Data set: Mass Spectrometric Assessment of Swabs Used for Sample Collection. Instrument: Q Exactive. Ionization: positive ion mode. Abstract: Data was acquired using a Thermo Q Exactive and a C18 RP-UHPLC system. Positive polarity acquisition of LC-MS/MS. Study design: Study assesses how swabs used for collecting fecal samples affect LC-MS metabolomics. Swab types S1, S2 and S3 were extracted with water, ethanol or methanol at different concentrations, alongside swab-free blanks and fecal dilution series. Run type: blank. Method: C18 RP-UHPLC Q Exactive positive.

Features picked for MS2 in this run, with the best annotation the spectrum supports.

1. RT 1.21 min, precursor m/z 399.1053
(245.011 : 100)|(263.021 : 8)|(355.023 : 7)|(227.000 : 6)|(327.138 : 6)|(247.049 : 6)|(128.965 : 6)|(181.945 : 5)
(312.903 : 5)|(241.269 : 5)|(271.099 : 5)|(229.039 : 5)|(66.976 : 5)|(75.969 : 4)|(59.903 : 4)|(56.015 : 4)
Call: No confident match or formula.

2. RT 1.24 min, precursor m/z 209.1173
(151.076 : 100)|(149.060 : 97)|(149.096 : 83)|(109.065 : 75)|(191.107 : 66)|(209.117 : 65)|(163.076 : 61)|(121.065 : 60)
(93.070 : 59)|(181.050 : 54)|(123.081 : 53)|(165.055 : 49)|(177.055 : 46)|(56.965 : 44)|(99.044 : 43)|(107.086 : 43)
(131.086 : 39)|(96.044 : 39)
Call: Ion formula probably C12H17O3+.

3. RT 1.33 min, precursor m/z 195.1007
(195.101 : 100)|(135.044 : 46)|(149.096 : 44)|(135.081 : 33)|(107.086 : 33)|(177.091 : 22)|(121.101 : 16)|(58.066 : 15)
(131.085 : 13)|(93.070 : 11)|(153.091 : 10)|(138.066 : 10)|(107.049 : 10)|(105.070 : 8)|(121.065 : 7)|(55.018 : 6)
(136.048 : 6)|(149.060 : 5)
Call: The ion is C11H15O3+.

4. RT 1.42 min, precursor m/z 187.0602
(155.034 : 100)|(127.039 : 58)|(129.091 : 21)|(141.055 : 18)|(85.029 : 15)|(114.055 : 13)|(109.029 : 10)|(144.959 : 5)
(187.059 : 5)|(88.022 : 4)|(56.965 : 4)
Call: Ion C8H11O5+, likely [M+H]+ of C8H10O5; structure open.
Structure candidates for C8H10O5 [M+H]+, most likely first: 5,6-dimethoxybenzene-1,2,4-triol, COc1c(O)cc(O)c(O)c1OC 0.08; 3,6-dimethoxybenzene-1,2,4-triol, COc1cc(O)c(OC)c(O)c1O (in silico) 0.07; 2,4-dimethoxybenzene-1,3,5-triol, COc1c(O)cc(O)c(OC)c1O 0.04; 4R-Talactone B, COC(=O)CC1=C(O)C(=O)OC1C 0.04; other 0.77

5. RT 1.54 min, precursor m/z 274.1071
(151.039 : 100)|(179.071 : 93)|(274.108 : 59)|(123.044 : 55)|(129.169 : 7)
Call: The ion is C15H16NO4+. Class: Benzene and substituted derivatives.

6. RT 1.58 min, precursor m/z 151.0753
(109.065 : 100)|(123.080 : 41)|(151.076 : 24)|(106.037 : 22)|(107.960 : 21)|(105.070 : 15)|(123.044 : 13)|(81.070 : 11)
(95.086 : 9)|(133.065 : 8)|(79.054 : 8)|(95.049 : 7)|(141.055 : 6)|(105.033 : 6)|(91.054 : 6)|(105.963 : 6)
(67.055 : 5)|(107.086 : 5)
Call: The ion is C9H11O2+.

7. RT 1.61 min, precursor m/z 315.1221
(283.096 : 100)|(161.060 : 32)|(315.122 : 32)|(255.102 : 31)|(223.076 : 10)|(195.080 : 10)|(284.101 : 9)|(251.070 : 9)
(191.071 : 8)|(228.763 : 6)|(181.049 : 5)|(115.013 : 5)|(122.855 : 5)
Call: C18H19O5+ fits the precursor and fragments; [M+H]+ of C18H18O5. Structure not assigned.

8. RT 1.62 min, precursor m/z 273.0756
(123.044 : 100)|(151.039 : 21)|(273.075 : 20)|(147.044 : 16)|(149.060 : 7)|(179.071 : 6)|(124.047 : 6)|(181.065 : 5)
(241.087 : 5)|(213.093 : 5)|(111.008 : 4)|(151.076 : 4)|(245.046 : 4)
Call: The ion is C15H13O5+.
Structure candidates, most likely first: 3-Hydroxyphloretin, O=C(CCc1ccc(O)c(O)c1)c1c(O)cc(O)cc1O as [M+H-H2O]+ 0.08; Oc1ccc2c(c1)OCC1c3c(O)cc(O)cc3OC21 as [M+H]+ (in silico) 0.04; 3,4,9-Trihydroxypterocarpan, Oc1ccc2c(c1)OC1c3ccc(O)c(O)c3OCC21 as [M+H]+ 0.03; other 0.85

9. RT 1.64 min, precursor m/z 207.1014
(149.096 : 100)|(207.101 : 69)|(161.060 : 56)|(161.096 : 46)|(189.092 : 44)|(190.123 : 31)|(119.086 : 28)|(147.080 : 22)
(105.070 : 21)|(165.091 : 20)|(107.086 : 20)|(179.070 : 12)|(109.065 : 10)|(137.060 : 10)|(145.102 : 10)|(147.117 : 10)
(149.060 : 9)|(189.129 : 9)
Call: The ion is C12H15O3+.

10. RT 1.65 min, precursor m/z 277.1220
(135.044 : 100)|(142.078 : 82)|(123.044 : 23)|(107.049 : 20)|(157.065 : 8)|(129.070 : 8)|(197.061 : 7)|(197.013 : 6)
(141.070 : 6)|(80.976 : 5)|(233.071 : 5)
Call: The ion is C19H17O2+.

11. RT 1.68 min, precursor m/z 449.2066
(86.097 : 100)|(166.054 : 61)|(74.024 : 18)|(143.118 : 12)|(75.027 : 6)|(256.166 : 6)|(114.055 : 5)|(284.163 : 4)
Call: Ion C18H33N4O7S+, likely [M+H]+ of C18H32N4O7S; structure open. Class: Polypeptides.
Structure candidates for C18H32N4O7S [M+H]+, most likely first: CC(=O)NC(C)C(=O)NCC(=O)NC(CC(C)C)C(=O)NC(CCS(C)=O)C(=O)O (in silico) 0.06; CCC(C)C(NC(=O)CNC(=O)C(C)NC(C)=O)C(=O)NC(CCS(C)=O)C(=O)O (in silico) 0.04; other 0.90

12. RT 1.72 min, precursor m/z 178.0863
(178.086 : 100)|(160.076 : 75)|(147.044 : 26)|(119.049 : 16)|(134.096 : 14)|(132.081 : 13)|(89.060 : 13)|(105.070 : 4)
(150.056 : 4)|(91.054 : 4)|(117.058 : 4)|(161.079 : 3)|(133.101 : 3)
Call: Ion C10H12NO2+, likely [M+H]+ of C10H11NO2; structure open.
Structure candidates for C10H11NO2 [M+H]+, most likely first: CN1CC23CC1C=CC2=CC(=O)O3 0.06; 3-(methylaminomethyl)-3H-2-benzofuran-1-one, CNCC1OC(=O)c2ccccc21 0.06; other 0.88

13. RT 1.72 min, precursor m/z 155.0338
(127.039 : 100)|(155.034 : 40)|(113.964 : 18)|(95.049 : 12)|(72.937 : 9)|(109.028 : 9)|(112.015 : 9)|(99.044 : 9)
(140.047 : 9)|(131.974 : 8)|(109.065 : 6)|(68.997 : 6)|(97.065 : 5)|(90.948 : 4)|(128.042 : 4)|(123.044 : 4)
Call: Ion C7H7O4+, likely [M+H]+ of C7H6O4; structure open.

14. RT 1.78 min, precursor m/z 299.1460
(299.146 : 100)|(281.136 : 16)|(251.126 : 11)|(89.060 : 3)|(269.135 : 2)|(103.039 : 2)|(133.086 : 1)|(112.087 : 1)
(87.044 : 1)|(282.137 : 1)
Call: Ion C13H24NaO6+, likely [M+Na]+ of C13H24O6; structure open.

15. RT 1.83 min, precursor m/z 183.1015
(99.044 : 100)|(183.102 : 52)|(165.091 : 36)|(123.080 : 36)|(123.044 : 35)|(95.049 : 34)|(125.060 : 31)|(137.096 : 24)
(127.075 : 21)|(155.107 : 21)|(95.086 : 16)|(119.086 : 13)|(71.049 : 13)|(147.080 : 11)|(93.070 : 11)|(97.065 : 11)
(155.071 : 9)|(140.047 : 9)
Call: The ion is C10H15O3+.

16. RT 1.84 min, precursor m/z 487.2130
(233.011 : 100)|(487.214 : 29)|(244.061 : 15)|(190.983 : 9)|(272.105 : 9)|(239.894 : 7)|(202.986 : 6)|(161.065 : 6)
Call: Unassigned.

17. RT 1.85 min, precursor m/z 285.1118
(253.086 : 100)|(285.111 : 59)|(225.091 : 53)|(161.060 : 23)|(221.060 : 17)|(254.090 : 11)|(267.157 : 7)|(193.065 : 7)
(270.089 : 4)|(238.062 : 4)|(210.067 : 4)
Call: Unknown.

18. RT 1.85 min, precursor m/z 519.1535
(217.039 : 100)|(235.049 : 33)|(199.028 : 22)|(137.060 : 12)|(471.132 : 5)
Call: No confident match or formula.

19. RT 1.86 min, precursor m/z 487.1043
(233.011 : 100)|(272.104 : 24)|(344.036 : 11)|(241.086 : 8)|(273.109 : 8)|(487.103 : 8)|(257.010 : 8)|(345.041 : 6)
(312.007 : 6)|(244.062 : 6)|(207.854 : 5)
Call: Not annotated.

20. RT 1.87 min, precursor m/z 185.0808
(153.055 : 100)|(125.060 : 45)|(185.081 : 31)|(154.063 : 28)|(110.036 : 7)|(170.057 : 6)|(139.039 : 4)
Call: [M+H]+, C9H12O4, COc1cc(O)cc(OC)c1OC, 3,4,5-Trimethoxyphenol [level 2] A positional isomer or stereoisomer could give the same spectrum. (Phenols)

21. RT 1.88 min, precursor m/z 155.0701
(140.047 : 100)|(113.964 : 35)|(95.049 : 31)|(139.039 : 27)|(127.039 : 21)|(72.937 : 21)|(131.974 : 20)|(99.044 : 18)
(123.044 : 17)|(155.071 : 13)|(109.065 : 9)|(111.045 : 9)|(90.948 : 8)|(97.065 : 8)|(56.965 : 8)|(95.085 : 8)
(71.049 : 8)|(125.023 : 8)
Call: Ion C8H11O3+, likely [M+H]+ of C8H10O3; structure open. Class: Phenols.
Structure candidates for C8H10O3 [M+H]+, most likely first: Syringol, COc1cccc(OC)c1O 0.24; 2,5-Dimethoxyphenol, COc1ccc(OC)c(O)c1 0.06; 2,4-Dimethoxyphenol, COc1ccc(O)c(OC)c1 0.04; other 0.66

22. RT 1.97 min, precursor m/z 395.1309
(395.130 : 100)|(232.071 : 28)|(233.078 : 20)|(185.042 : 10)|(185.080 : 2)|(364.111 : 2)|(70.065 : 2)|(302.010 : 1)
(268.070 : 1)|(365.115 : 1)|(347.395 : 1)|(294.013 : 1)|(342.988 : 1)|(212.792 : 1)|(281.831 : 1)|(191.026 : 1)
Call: Neutral formula C17H24O9 ([M+Na]+); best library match Syringin, SMILES COc1cc(C=CCO)cc(OC)c1OC1OC(CO)C(O)C(O)C1O. Isomers are not excluded. Belongs to Organic oxygen compounds > Organooxygen compounds.

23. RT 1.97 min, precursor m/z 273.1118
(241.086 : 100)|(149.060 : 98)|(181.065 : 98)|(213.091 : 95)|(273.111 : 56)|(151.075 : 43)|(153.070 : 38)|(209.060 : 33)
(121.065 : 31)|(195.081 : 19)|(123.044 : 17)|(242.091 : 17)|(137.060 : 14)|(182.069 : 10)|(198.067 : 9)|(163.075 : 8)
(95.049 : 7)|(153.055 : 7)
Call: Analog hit: Rhapontigenin | COc1ccc(C=Cc2cc(O)cc(O)c2)cc1O | [M+H]+ | delta +14.0157 | +CH2. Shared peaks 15, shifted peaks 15. Ion C16H17O4+, neutral C16H16O4. Suggests one more CH2 (methylated form or homolog). The link is tentative.

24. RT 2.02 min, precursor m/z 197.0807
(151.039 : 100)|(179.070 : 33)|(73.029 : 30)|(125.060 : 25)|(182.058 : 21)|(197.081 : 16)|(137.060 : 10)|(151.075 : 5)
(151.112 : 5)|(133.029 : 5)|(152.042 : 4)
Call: The ion is C10H13O4+.

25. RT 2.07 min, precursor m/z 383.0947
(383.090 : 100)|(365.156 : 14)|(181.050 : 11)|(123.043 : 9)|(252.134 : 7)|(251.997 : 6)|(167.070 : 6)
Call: Not annotated.

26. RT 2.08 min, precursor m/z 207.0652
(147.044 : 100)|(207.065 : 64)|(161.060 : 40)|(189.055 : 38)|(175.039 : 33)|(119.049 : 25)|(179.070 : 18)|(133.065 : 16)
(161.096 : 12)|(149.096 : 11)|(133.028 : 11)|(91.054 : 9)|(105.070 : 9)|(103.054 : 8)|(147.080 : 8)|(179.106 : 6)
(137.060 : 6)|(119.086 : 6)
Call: The ion is C11H11O4+.

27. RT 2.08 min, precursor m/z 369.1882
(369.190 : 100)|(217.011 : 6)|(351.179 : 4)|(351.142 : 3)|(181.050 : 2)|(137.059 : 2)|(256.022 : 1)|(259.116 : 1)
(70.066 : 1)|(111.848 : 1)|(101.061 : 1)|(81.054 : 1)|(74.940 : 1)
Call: No confident match or formula.

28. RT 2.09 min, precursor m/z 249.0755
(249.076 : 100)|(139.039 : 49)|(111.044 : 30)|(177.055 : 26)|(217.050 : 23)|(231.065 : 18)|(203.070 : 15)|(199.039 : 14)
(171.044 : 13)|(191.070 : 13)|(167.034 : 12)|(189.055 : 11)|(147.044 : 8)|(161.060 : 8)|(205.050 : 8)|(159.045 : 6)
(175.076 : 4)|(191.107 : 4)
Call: The ion is C13H13O5+.

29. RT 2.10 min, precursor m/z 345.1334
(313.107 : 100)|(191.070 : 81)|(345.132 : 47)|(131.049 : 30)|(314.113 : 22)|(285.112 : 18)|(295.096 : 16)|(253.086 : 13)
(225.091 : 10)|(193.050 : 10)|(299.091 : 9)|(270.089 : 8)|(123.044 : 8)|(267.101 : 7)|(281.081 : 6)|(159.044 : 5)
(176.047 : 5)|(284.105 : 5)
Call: The ion is C19H21O6+.
